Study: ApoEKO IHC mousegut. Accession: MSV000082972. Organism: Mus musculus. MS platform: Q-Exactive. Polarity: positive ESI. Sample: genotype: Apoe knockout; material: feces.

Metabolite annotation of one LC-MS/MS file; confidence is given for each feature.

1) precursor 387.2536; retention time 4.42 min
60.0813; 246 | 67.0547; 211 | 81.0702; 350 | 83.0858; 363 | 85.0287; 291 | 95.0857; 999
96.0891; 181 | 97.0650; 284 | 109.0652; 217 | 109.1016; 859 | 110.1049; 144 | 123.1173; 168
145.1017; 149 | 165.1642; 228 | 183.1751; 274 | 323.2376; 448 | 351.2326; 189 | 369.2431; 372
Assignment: Ion formula C24H35O4+; adduct and structure open. Likely class: Steroids and steroid derivatives. (p = 1.00).
Peak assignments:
- 369.2431 = C24H33O3+ (H2O lost)
- 351.2326 = C24H31O2+ (2 H2O lost)
- 323.2376 = C23H31O+ (CH2O2 + H2O lost)
- 183.1751 = C12H23O+
- 165.1642 = C12H21+
- 145.1017 = C11H13+
- 123.1173 = C9H15+
- 109.1016 = C8H13+
- 109.0652 = C7H9O+
- 97.0650 = C6H9O+
- 95.0857 = C7H11+
- 85.0287 = C4H5O2+
- 83.0858 = C6H11+
- 81.0702 = C6H9+
- 67.0547 = C5H7+

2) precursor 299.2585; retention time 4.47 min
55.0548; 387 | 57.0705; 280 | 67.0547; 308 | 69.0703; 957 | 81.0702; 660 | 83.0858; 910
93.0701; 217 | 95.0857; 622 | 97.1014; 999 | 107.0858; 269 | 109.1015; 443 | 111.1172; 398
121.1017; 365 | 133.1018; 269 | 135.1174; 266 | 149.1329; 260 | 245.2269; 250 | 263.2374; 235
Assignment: Ion formula C18H35O3+; adduct and structure open. (p = 1.00).
Peak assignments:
- 263.2374 = C18H31O+ (2 H2O lost)
- 245.2269 = C18H29+ (3 H2O lost)
- 149.1329 = C11H17+
- 135.1174 = C10H15+
- 133.1018 = C10H13+
- 121.1017 = C9H13+
- 111.1172 = C8H15+
- 109.1015 = C8H13+
- 107.0858 = C8H11+
- 97.1014 = C7H13+
- 95.0857 = C7H11+
- 93.0701 = C7H9+
- 83.0858 = C6H11+
- 81.0702 = C6H9+
- 69.0703 = C5H9+
- 67.0547 = C5H7+
- 57.0705 = C4H9+
- 55.0548 = C4H7+

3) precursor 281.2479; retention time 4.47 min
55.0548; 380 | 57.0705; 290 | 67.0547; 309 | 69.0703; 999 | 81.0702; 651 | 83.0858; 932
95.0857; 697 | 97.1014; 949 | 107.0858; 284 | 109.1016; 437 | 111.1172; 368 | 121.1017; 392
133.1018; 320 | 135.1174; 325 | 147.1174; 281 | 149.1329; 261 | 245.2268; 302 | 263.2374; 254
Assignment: Ion formula C18H33O2+; adduct and structure open. Likely class: Fatty Acyls. (p = 1.00).
Peak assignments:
- 263.2374 = C18H31O+ (H2O lost)
- 245.2268 = C18H29+ (2 H2O lost)
- 149.1329 = C11H17+
- 147.1174 = C11H15+
- 135.1174 = C10H15+
- 133.1018 = C10H13+
- 121.1017 = C9H13+
- 111.1172 = C8H15+
- 109.1016 = C8H13+
- 107.0858 = C8H11+
- 97.1014 = C7H13+
- 95.0857 = C7H11+
- 83.0858 = C6H11+
- 81.0702 = C6H9+
- 69.0703 = C5H9+
- 67.0547 = C5H7+
- 57.0705 = C4H9+
- 55.0548 = C4H7+

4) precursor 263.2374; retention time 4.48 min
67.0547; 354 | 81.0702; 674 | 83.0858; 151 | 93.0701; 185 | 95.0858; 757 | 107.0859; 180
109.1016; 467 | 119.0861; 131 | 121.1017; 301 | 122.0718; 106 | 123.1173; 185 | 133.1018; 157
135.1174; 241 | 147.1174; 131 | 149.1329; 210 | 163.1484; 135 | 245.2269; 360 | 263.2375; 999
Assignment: Ion formula C18H31O+; adduct and structure open. Likely class: Fatty Acyls. (p = 1.00).
Peak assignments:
- 263.2375 = precursor
- 245.2269 = C18H29+ (H2O lost)
- 163.1484 = C12H19+
- 149.1329 = C11H17+
- 147.1174 = C11H15+
- 135.1174 = C10H15+
- 133.1018 = C10H13+
- 123.1173 = C9H15+
- 121.1017 = C9H13+
- 119.0861 = C9H11+
- 109.1016 = C8H13+
- 107.0859 = C8H11+
- 95.0858 = C7H11+
- 93.0701 = C7H9+
- 83.0858 = C6H11+
- 81.0702 = C6H9+
- 67.0547 = C5H7+

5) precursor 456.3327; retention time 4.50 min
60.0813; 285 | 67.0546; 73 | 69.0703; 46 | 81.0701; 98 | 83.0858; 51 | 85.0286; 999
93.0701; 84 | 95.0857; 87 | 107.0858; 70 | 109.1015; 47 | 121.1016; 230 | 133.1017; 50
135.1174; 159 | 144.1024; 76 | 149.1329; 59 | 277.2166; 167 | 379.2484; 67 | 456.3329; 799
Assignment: Fragments are those of a acylcarnitine. Mass fits CAR 18:2;O2, C25H45NO6, as [M+H]+.
Peak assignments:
- 456.3329 = precursor
- 379.2484 = C22H35O5+ (C3H11NO lost)
- 277.2166 = C18H29O2+
- 149.1329 = C11H17+
- 144.1024 = C7H14NO2+
- 135.1174 = C10H15+
- 133.1017 = C10H13+
- 121.1016 = C9H13+
- 109.1015 = C8H13+
- 107.0858 = C8H11+
- 95.0857 = C7H11+
- 93.0701 = C7H9+
- 85.0286 = C4H5O2+
- 83.0858 = C6H11+
- 81.0701 = C6H9+
- 69.0703 = C5H9+
- 67.0546 = C5H7+
- 60.0813 = C3H10N+

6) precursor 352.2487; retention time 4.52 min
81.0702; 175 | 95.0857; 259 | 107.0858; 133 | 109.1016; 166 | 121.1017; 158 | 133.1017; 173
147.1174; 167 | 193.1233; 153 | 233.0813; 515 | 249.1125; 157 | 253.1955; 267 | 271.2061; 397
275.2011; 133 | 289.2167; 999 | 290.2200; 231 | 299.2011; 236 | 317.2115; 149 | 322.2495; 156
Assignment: Ion C20H34NO4+, likely [M+NH4]+ of C20H30O4; structure open. (p = 0.96).
Peak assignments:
- 317.2115 = C20H29O3+ (H2O + NH3 lost)
- 299.2011 = C20H27O2+ (2 H2O + NH3 lost)
- 289.2167 = C19H29O2+ (CH5NO2 lost)
- 275.2011 = C18H27O2+ (C2H7NO2 lost)
- 271.2061 = C19H27O+ (CH7NO3 lost)
- 253.1955 = C19H25+ (CH9NO4 lost)
- 193.1233 = C12H17O2+
- 147.1174 = C11H15+
- 133.1017 = C10H13+
- 121.1017 = C9H13+
- 109.1016 = C8H13+
- 107.0858 = C8H11+
- 95.0857 = C7H11+
- 81.0702 = C6H9+

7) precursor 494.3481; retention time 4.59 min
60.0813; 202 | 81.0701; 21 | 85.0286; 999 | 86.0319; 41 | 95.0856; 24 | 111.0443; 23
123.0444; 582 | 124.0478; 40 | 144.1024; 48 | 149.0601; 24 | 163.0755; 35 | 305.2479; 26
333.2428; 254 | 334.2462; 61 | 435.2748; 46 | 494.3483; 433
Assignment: Fragments are those of a acylcarnitine. Mass fits CAR 21:4;O2, C28H47NO6, as [M+H]+.
Peak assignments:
- 494.3483 = precursor
- 435.2748 = C25H39O6+ (C3H9N lost)
- 333.2428 = C21H33O3+
- 144.1024 = C7H14NO2+
- 123.0444 = C7H7O2+
- 85.0286 = C4H5O2+
- 60.0813 = C3H10N+

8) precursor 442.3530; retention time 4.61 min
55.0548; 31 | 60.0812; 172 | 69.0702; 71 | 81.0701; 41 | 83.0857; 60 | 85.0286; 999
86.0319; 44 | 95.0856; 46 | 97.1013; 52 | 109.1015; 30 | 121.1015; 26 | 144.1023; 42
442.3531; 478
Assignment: CAR 18:1;O, C25H47NO5, [M+H]+; acylcarnitine by its class-specific fragments.
Peak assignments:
- 442.3531 = precursor
- 144.1023 = C7H14NO2+
- 97.1013 = C7H13+
- 95.0856 = C7H11+
- 85.0286 = C4H5O2+
- 83.0857 = C6H11+
- 81.0701 = C6H9+
- 69.0702 = C5H9+
- 60.0812 = C3H10N+

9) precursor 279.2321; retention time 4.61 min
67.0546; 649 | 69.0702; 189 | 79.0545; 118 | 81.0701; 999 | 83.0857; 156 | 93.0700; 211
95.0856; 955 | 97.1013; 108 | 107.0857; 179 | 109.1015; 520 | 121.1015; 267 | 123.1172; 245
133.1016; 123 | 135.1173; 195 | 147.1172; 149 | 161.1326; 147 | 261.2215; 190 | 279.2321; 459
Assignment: Ion formula C18H31O2+; adduct and structure open. Likely class: Fatty Acyls. May be an in-source fragment. (p = 1.00).
Peak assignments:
- 279.2321 = precursor
- 261.2215 = C18H29O+ (H2O lost)
- 161.1326 = C12H17+
- 147.1172 = C11H15+
- 135.1173 = C10H15+
- 133.1016 = C10H13+
- 123.1172 = C9H15+
- 121.1015 = C9H13+
- 109.1015 = C8H13+
- 107.0857 = C8H11+
- 97.1013 = C7H13+
- 95.0856 = C7H11+
- 93.0700 = C7H9+
- 83.0857 = C6H11+
- 81.0701 = C6H9+
- 79.0545 = C6H7+
- 69.0702 = C5H9+
- 67.0546 = C5H7+

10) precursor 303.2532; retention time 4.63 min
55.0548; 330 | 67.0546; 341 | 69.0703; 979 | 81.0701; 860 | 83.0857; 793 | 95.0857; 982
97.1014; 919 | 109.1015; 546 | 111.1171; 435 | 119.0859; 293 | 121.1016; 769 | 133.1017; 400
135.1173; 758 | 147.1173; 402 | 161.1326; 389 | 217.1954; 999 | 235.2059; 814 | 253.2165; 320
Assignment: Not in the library, but it fragments like Nephrosteranic acid (CCCCCCCCCCCC1OC(=O)C(C)C1C(=O)O) offset by +4.0313 = +H4. 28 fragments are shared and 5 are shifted. That gives C17H34O4 ([M+H]+). The link is tentative.
Peak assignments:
- 235.2059 = C16H27O+ (CH8O3 lost)
- 217.1954 = C16H25+ (CH10O4 lost)
- 161.1326 = C12H17+
- 147.1173 = C11H15+
- 135.1173 = C10H15+
- 133.1017 = C10H13+
- 121.1016 = C9H13+
- 119.0859 = C9H11+
- 111.1171 = C8H15+
- 109.1015 = C8H13+
- 97.1014 = C7H13+
- 95.0857 = C7H11+
- 83.0857 = C6H11+
- 81.0701 = C6H9+
- 69.0703 = C5H9+
- 67.0546 = C5H7+
- 55.0548 = C4H7+

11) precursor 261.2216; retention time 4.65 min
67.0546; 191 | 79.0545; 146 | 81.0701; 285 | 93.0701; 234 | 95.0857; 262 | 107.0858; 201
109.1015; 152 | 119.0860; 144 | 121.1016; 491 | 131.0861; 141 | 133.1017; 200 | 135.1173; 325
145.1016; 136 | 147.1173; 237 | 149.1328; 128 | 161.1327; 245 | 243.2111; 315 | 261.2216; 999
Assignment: Ion formula C18H29O+; adduct and structure open. (p = 1.00).
Peak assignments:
- 261.2216 = precursor
- 243.2111 = C18H27+ (H2O lost)
- 161.1327 = C12H17+
- 149.1328 = C11H17+
- 147.1173 = C11H15+
- 145.1016 = C11H13+
- 135.1173 = C10H15+
- 133.1017 = C10H13+
- 131.0861 = C10H11+
- 121.1016 = C9H13+
- 119.0860 = C9H11+
- 109.1015 = C8H13+
- 107.0858 = C8H11+
- 95.0857 = C7H11+
- 93.0701 = C7H9+
- 81.0701 = C6H9+
- 79.0545 = C6H7+
- 67.0546 = C5H7+

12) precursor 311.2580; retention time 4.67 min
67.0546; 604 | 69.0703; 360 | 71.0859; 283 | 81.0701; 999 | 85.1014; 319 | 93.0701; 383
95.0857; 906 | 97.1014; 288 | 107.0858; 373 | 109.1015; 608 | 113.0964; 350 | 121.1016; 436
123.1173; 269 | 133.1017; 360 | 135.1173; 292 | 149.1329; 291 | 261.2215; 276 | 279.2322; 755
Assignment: Ion formula C19H35O3+; adduct and structure open. (p = 1.00).
Peak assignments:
- 279.2322 = C18H31O2+ (CH4O lost)
- 261.2215 = C18H29O+ (CH6O2 lost)
- 149.1329 = C11H17+
- 135.1173 = C10H15+
- 133.1017 = C10H13+
- 123.1173 = C9H15+
- 121.1016 = C9H13+
- 113.0964 = C7H13O+
- 109.1015 = C8H13+
- 107.0858 = C8H11+
- 97.1014 = C7H13+
- 95.0857 = C7H11+
- 93.0701 = C7H9+
- 85.1014 = C6H13+
- 81.0701 = C6H9+
- 71.0859 = C5H11+
- 69.0703 = C5H9+
- 67.0546 = C5H7+

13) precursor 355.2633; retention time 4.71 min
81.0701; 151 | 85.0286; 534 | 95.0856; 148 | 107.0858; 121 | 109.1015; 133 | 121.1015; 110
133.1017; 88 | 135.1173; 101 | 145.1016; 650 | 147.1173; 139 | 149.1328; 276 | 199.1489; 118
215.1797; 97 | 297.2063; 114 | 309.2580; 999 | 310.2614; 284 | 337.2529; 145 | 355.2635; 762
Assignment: Ion formula C24H35O2+; adduct and structure open. Likely class: Steroids and steroid derivatives. (p = 1.00).
Peak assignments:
- 355.2635 = precursor
- 337.2529 = C24H33O+ (H2O lost)
- 309.2580 = C23H33+ (CH2O2 lost)
- 215.1797 = C16H23+
- 199.1489 = C15H19+
- 149.1328 = C11H17+
- 147.1173 = C11H15+
- 145.1016 = C11H13+
- 135.1173 = C10H15+
- 133.1017 = C10H13+
- 121.1015 = C9H13+
- 109.1015 = C8H13+
- 107.0858 = C8H11+
- 95.0856 = C7H11+
- 85.0286 = C4H5O2+
- 81.0701 = C6H9+

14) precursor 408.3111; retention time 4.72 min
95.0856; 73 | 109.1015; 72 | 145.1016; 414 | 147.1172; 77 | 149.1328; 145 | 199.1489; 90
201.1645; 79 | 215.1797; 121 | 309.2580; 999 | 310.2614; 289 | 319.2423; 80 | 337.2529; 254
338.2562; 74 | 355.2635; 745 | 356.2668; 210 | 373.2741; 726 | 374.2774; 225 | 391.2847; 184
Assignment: Level 3: C24H38O4 | [M+NH4]+ | 12-Ketolithocholic acid or isomer | CC(CCC(=O)O)C1CCC2C3CCC4CC(O)CCC4(C)C3CC(=O)C12C. Compound class: Lipids and lipid-like molecules / Steroids and steroid derivatives.
Peak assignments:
- 391.2847 = C24H39O4+ (NH3 lost)
- 373.2741 = C24H37O3+ (H2O + NH3 lost)
- 355.2635 = C24H35O2+ (2 H2O + NH3 lost)
- 337.2529 = C24H33O+ (H9NO3 lost)
- 309.2580 = C23H33+ (CH9NO4 lost)
- 215.1797 = C16H23+
- 201.1645 = C15H21+
- 199.1489 = C15H19+
- 149.1328 = C11H17+
- 147.1172 = C11H15+
- 145.1016 = C11H13+
- 109.1015 = C8H13+
- 95.0856 = C7H11+

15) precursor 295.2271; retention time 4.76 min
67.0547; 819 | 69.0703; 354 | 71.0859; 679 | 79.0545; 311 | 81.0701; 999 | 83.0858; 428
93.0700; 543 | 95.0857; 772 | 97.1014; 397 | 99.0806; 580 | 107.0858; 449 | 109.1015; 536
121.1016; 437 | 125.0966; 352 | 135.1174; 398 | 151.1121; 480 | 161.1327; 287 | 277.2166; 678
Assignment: Ion formula C18H31O3+; adduct and structure open. (p = 1.00).
Peak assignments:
- 277.2166 = C18H29O2+ (H2O lost)
- 161.1327 = C12H17+
- 151.1121 = C10H15O+
- 135.1174 = C10H15+
- 125.0966 = C8H13O+
- 121.1016 = C9H13+
- 109.1015 = C8H13+
- 107.0858 = C8H11+
- 99.0806 = C6H11O+
- 97.1014 = C7H13+
- 95.0857 = C7H11+
- 93.0700 = C7H9+
- 83.0858 = C6H11+
- 81.0701 = C6H9+
- 79.0545 = C6H7+
- 71.0859 = C5H11+
- 69.0703 = C5H9+
- 67.0547 = C5H7+

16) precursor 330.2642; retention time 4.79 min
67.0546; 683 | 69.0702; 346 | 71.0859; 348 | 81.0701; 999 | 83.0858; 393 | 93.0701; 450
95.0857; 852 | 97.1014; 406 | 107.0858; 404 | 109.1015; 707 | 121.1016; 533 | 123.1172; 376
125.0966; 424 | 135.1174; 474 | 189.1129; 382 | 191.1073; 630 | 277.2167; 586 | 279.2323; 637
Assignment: Ion C18H36NO4+, likely [M+NH4]+ of C18H32O4; structure open. (p = 0.96).
Peak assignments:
- 277.2167 = C18H29O2+ (2 H2O + NH3 lost)
- 189.1129 = C9H17O4+
- 135.1174 = C10H15+
- 125.0966 = C8H13O+
- 123.1172 = C9H15+
- 121.1016 = C9H13+
- 109.1015 = C8H13+
- 107.0858 = C8H11+
- 97.1014 = C7H13+
- 95.0857 = C7H11+
- 93.0701 = C7H9+
- 83.0858 = C6H11+
- 81.0701 = C6H9+
- 71.0859 = C5H11+
- 69.0702 = C5H9+
- 67.0546 = C5H7+

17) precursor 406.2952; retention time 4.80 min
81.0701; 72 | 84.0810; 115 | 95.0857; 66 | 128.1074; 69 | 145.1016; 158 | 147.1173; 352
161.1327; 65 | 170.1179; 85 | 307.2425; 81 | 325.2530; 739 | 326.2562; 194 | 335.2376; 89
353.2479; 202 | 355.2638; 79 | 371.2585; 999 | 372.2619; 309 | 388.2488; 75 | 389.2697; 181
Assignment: Ion formula C24H40NO4+; adduct and structure open. Likely class: Steroids and steroid derivatives. (p = 1.00).
Peak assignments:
- 389.2697 = C24H37O4+ (NH3 lost)
- 371.2585 = C24H35O3+ (H2O + NH3 lost)
- 353.2479 = C24H33O2+ (2 H2O + NH3 lost)
- 335.2376 = C24H31O+ (H9NO3 lost)
- 325.2530 = C23H33O+ (CH7NO3 lost)
- 307.2425 = C23H31+ (CH9NO4 lost)
- 170.1179 = C9H16NO2+
- 161.1327 = C12H17+
- 147.1173 = C11H15+
- 145.1016 = C11H13+
- 95.0857 = C7H11+
- 81.0701 = C6H9+

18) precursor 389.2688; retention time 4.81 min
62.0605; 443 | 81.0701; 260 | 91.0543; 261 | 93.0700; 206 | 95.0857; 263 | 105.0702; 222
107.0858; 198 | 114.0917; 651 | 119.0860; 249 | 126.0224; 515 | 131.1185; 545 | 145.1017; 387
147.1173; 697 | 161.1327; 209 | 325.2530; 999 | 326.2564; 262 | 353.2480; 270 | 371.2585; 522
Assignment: Ion formula C24H37O4+; adduct and structure open. (p = 1.00) Possibly an in-source product of 17.
Peak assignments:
- 371.2585 = C24H35O3+ (H2O lost)
- 353.2480 = C24H33O2+ (2 H2O lost)
- 325.2530 = C23H33O+ (CH2O2 + H2O lost)
- 161.1327 = C12H17+
- 147.1173 = C11H15+
- 145.1017 = C11H13+
- 119.0860 = C9H11+
- 107.0858 = C8H11+
- 105.0702 = C8H9+
- 95.0857 = C7H11+
- 93.0700 = C7H9+
- 91.0543 = C7H7+
- 81.0701 = C6H9+

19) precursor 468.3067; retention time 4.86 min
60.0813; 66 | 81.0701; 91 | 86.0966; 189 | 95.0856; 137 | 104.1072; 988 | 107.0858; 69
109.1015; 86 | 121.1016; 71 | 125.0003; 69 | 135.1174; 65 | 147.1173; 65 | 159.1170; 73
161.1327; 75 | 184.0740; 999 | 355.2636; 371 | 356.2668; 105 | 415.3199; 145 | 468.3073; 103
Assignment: LPC 14:0, C22H46NO7P, [M+H]+; lysophosphatidylcholine by its class-specific fragments.
Peak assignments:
- 468.3073 = precursor
- 184.0740 = C5H15NO4P+
- 161.1327 = C12H17+
- 159.1170 = C12H15+
- 147.1173 = C11H15+
- 135.1174 = C10H15+
- 125.0003 = C2H6O4P+
- 121.1016 = C9H13+
- 109.1015 = C8H13+
- 107.0858 = C8H11+
- 104.1072 = C5H14NO+
- 95.0856 = C7H11+
- 86.0966 = C5H12N+
- 81.0701 = C6H9+
- 60.0813 = C3H10N+

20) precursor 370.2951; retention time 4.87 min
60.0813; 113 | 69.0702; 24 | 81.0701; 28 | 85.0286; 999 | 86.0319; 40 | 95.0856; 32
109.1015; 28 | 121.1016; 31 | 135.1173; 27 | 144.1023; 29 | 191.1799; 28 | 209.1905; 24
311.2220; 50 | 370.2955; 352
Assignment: CAR 14:1, C21H39NO4, [M+H]+; acylcarnitine by its class-specific fragments.
Peak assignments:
- 370.2955 = precursor
- 311.2220 = C18H31O4+ (C3H9N lost)
- 85.0286 = C4H5O2+
- 60.0813 = C3H10N+

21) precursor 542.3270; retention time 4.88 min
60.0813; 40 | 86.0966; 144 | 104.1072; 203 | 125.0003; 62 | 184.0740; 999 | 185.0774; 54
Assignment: LPC 20:5, C28H48NO7P, [M+H]+; lysophosphatidylcholine by its class-specific fragments.
Peak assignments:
- 184.0740 = C5H15NO4P+
- 125.0003 = C2H6O4P+
- 104.1072 = C5H14NO+
- 86.0966 = C5H12N+
- 60.0813 = C3H10N+

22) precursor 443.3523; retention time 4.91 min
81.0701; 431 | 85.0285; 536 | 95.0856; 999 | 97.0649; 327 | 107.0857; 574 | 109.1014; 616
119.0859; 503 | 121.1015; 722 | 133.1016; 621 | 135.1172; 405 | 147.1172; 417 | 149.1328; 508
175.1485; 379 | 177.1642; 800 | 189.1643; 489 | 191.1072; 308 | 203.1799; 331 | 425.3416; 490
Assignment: Ion formula C29H47O3+; adduct and structure open. (p = 1.00).
Peak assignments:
- 425.3416 = C29H45O2+ (H2O lost)
- 203.1799 = C15H23+
- 191.1072 = C12H15O2+
- 189.1643 = C14H21+
- 177.1642 = C13H21+
- 175.1485 = C13H19+
- 149.1328 = C11H17+
- 147.1172 = C11H15+
- 135.1172 = C10H15+
- 133.1016 = C10H13+
- 121.1015 = C9H13+
- 119.0859 = C9H11+
- 109.1014 = C8H13+
- 107.0857 = C8H11+
- 97.0649 = C6H9O+
- 95.0856 = C7H11+
- 85.0285 = C4H5O2+
- 81.0701 = C6H9+

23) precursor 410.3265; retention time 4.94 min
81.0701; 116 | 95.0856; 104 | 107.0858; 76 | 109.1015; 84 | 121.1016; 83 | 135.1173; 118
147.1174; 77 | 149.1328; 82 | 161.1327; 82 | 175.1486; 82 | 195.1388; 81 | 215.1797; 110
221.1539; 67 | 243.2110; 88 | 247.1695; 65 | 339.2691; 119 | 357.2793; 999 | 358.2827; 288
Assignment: Neutral formula C24H40O4 ([M+NH4]+); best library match Deoxycholic acid, SMILES CC(CCC(=O)O)C1CCC2C3CCC4CC(O)CCC4(C)C3CC(O)C12C. Alternative with the same formula: ChenoDeoxyCholic acid (CC(CCC(=O)O)C1CCC2C3C(O)CC4CC(O)CCC4(C)C3CCC12C). Class: Steroids and steroid derivatives.
Peak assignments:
- 357.2793 = C24H37O2+ (2 H2O + NH3 lost)
- 339.2691 = C24H35O+ (H9NO3 lost)
- 221.1539 = C14H21O2+
- 215.1797 = C16H23+
- 195.1388 = C12H19O2+
- 175.1486 = C13H19+
- 161.1327 = C12H17+
- 149.1328 = C11H17+
- 147.1174 = C11H15+
- 135.1173 = C10H15+
- 121.1016 = C9H13+
- 109.1015 = C8H13+
- 107.0858 = C8H11+
- 95.0856 = C7H11+
- 81.0701 = C6H9+

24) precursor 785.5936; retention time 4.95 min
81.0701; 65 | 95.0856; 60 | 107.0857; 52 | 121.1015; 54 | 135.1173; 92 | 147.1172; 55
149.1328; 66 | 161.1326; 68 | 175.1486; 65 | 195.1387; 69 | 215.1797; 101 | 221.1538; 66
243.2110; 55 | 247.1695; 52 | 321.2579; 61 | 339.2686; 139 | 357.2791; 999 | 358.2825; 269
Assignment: Ion formula C48H81O8+; adduct and structure open. (p = 1.00).
Ranked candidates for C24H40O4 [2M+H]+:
- Deoxycholic acid, CC(CCC(=O)O)C1CCC2C3CCC4CC(O)CCC4(C)C3CC(O)C12C, p=30%
- ChenoDeoxyCholic acid, CC(CCC(=O)O)C1CCC2C3C(O)CC4CC(O)CCC4(C)C3CCC12C, p=13%
- Hyodeoxycholic acid, CC(CCC(=O)O)C1CCC2C3CC(O)C4CC(O)CCC4(C)C3CCC12C, p=5%
- CC(CCC(=O)O)C1CCC2C3CCC4CC(O)CCC4(C)C3C(O)CC12C, p=4%
- 1beta,3alpha-Dihydroxy-5beta-cholan-24-oic Acid, CC(CCC(=O)O)C1CCC2C3CCC4CC(O)CC(O)C4(C)C3CCC12C, p=3%
- other, p=45%
Peak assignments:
- 357.2791 = C24H37O2+
- 339.2686 = C24H35O+
- 321.2579 = C24H33+
- 247.1695 = C16H23O2+
- 243.2110 = C18H27+
- 221.1538 = C14H21O2+
- 215.1797 = C16H23+
- 195.1387 = C12H19O2+
- 175.1486 = C13H19+
- 161.1326 = C12H17+
- 149.1328 = C11H17+
- 147.1172 = C11H15+
- 135.1173 = C10H15+
- 121.1015 = C9H13+
- 107.0857 = C8H11+
- 95.0856 = C7H11+
- 81.0701 = C6H9+

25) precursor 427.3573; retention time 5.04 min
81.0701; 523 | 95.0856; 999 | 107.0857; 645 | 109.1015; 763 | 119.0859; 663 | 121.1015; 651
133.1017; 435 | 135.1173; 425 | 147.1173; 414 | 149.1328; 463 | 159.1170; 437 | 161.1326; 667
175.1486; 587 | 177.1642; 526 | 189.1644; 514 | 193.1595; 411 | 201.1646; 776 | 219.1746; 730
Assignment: Ion formula C29H47O2+; adduct and structure open. Likely class: Prenol lipids. (p = 1.00).
Peak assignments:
- 219.1746 = C15H23O+
- 201.1646 = C15H21+
- 193.1595 = C13H21O+
- 189.1644 = C14H21+
- 177.1642 = C13H21+
- 175.1486 = C13H19+
- 161.1326 = C12H17+
- 159.1170 = C12H15+
- 149.1328 = C11H17+
- 147.1173 = C11H15+
- 135.1173 = C10H15+
- 133.1017 = C10H13+
- 121.1015 = C9H13+
- 119.0859 = C9H11+
- 109.1015 = C8H13+
- 107.0857 = C8H11+
- 95.0856 = C7H11+
- 81.0701 = C6H9+

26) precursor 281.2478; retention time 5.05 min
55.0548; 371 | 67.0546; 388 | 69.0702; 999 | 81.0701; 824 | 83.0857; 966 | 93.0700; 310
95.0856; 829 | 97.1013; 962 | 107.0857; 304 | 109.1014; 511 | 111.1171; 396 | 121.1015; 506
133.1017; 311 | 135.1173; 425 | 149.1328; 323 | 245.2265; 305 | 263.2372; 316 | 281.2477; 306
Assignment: Ion formula C18H33O2+; adduct and structure open. Likely class: Fatty Acyls. (p = 1.00).
Peak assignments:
- 281.2477 = precursor
- 263.2372 = C18H31O+ (H2O lost)
- 245.2265 = C18H29+ (2 H2O lost)
- 149.1328 = C11H17+
- 135.1173 = C10H15+
- 133.1017 = C10H13+
- 121.1015 = C9H13+
- 111.1171 = C8H15+
- 109.1014 = C8H13+
- 107.0857 = C8H11+
- 97.1013 = C7H13+
- 95.0856 = C7H11+
- 93.0700 = C7H9+
- 83.0857 = C6H11+
- 81.0701 = C6H9+
- 69.0702 = C5H9+
- 67.0546 = C5H7+
- 55.0548 = C4H7+

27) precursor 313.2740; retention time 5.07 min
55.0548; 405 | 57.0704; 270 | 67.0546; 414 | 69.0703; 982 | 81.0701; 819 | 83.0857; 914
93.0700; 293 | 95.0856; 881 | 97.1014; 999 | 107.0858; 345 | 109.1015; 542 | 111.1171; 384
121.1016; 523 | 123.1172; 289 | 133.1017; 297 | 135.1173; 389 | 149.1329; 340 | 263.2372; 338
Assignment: Ion formula C19H37O3+; adduct and structure open. Likely class: Fatty Acyls. (p = 1.00).
Peak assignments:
- 263.2372 = C18H31O+ (CH6O2 lost)
- 149.1329 = C11H17+
- 135.1173 = C10H15+
- 133.1017 = C10H13+
- 123.1172 = C9H15+
- 121.1016 = C9H13+
- 111.1171 = C8H15+
- 109.1015 = C8H13+
- 107.0858 = C8H11+
- 97.1014 = C7H13+
- 95.0856 = C7H11+
- 93.0700 = C7H9+
- 83.0857 = C6H11+
- 81.0701 = C6H9+
- 69.0703 = C5H9+
- 67.0546 = C5H7+
- 57.0704 = C4H9+
- 55.0548 = C4H7+

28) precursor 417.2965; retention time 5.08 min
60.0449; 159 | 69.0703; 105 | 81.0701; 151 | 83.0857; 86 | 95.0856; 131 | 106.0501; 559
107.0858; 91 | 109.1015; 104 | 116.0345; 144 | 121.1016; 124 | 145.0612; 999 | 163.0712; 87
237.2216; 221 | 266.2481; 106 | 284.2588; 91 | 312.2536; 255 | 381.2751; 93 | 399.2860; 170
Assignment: Ion C21H41N2O6+, likely [M+H]+ of C21H40N2O6; structure open. (p = 0.97).
Ranked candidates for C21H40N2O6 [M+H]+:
- CCCCCCCCCCCCCC(O)CC(=O)NCC(=O)NC(CO)C(=O)O (in silico), p=15%
- CC(C)CCCCCCCCCCC(O)CC(=O)NCC(=O)NC(CO)C(=O)O (in silico), p=6%
- other, p=79%
Peak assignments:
- 399.2860 = C21H39N2O5+ (H2O lost)
- 381.2751 = C21H37N2O4+ (2 H2O lost)
- 312.2536 = C18H34NO3+
- 284.2588 = C17H34NO2+
- 266.2481 = C17H32NO+
- 237.2216 = C16H29O+
- 163.0712 = C5H11N2O4+
- 145.0612 = C5H9N2O3+
- 121.1016 = C9H13+
- 116.0345 = C4H6NO3+
- 109.1015 = C8H13+
- 107.0858 = C8H11+
- 106.0501 = C3H8NO3+
- 95.0856 = C7H11+
- 83.0857 = C6H11+
- 81.0701 = C6H9+
- 69.0703 = C5H9+
- 60.0449 = C2H6NO+

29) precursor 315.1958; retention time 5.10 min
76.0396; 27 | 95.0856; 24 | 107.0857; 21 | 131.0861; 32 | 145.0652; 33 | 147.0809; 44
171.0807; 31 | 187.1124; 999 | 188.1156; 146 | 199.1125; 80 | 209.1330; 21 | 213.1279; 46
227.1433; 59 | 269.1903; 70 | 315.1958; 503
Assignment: 1,4a-dimethyl-9-oxo-7-propan-2-yl-3,4,10,10a-tetrahydro-2H-phenanthrene-1-carboxylic acid, C20H26O3, [M+H]+, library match (level 2). SMILES CC(C)c1ccc2c(c1)C(=O)CC1C(C)(C(=O)O)CCCC21C. Compound class: Lipids and lipid-like molecules > Prenol lipids.
Peak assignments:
- 315.1958 = precursor
- 269.1903 = C19H25O+ (CH2O2 lost)
- 227.1433 = C16H19O+ (C4H8O2 lost)
- 213.1279 = C15H17O+
- 209.1330 = C16H17+
- 199.1125 = C14H15O+
- 187.1124 = C13H15O+
- 171.0807 = C12H11O+
- 147.0809 = C10H11O+
- 145.0652 = C10H9O+
- 131.0861 = C10H11+
- 107.0857 = C8H11+
